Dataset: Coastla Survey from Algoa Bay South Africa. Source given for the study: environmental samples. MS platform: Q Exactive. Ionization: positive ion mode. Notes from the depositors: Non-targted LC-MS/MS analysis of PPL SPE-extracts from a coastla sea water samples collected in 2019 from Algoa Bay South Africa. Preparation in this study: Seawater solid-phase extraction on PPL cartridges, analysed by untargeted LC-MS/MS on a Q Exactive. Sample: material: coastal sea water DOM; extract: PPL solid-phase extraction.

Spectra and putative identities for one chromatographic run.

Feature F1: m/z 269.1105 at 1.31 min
152.0318 / 100 "C5H7NNaO3+"; 269.1107 / 97 "C10H18N2NaO5+ (precursor)"; 140.0682 / 66 "C5H11NNaO2+"; 251.0999 / 43 "C10H16N2NaO4+"; 224.0889 / 16 "C9H15NNaO4+"; 170.0426 / 16 "C5H9NNaO4+"; 233.0893 / 10; 137.0458 / 5; 80.9483 / 5; 136.0618 / 4
Call: Ion C10H18N2NaO5+, likely [M+Na]+ of C10H18N2O5; structure open. Likely class: Carboxylic acids and derivatives.
Candidates for C10H18N2O5 [M+Na]+, with the chance of each: gamma-glutamylvaline, CC(C)C(NC(=O)CCC(N)C(=O)O)C(=O)O 9% | CC(C)C(N)C(=O)OC(=O)CCC(N)C(=O)O 7% | not listed 84%

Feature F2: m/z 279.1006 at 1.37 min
150.0583 / 100 "C5H12NO2S+"; 133.0318 / 79 "C5H9O2S+"; 104.0532 / 75 "C4H10NS+"; 84.0449 / 42 "C4H6NO+"; 130.0499 / 21 "C5H8NO3+"; 279.0970 / 18; 80.9484 / 13; 216.0689 / 11 "C9H14NO3S+"; 168.0655 / 11 "C8H10NO3+"; 262.0741 / 9 "C10H16NO5S+"; 102.0553 / 9 "C4H8NO2+"; 149.0234 / 5
Call: Level 2: gamma-Glutamylmethionine | C10H18N2O5S | [M+H]+ | CSCCC(NC(=O)CCC(N)C(=O)O)C(=O)O No standard was run, so an isomer is possible. (Carboxylic acids and derivatives)

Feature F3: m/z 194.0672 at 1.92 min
194.0671 / 100 "C7H8N5O2+ (precursor)"; 167.0562 / 14 "C6H7N4O2+"; 166.0722 / 4 "C6H8N5O+"; 122.0350 / 4 "C5H4N3O+"; 149.0457 / 2 "C6H5N4O+"; 177.0405 / 1 "C7H5N4O2+"; 179.0437 / 1; 124.0507 / 1 "C5H6N3O+"
Call: Ion C7H8N5O2+, likely [M+H]+ of C7H7N5O2; structure open. Likely class: Pteridines and derivatives.
Candidates for C7H7N5O2 [M+H]+, with the chance of each: 6-(hydroxymethyl)-2-imino-1H-pteridin-4-ol, N=c1nc(O)c2nc(CO)cnc2[nH]1 43% | 2-amino-3-methyl-5H-pteridine-4,6-dione, Cn1c(N)nc2ncc(=O)[nH]c2c1=O 8% | 2-amino-7-methyl-3,5-dihydropteridine-4,6-dione, Cc1nc2[nH]c(=N)nc(O)c2[nH]c1=O 5% | 2-amino-3-methyl-8H-pteridine-4,7-dione, Cn1c(N)nc2[nH]c(=O)cnc2c1=O 3% | not listed 41%

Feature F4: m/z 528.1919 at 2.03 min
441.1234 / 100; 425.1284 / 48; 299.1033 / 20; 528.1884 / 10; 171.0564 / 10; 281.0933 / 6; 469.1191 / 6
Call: Not annotated.

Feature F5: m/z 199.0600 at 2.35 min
139.0389 / 100 "C7H7O3+"; 167.0338 / 27 "C8H7O4+"; 95.0495 / 20 "C6H7O+"; 109.0286 / 14 "C6H5O2+"; 111.0443 / 6 "C6H7O2+"; 157.0495 / 4 "C7H9O4+"
Call: Ion C9H11O5+, likely [M+H]+ of C9H10O5; structure open.
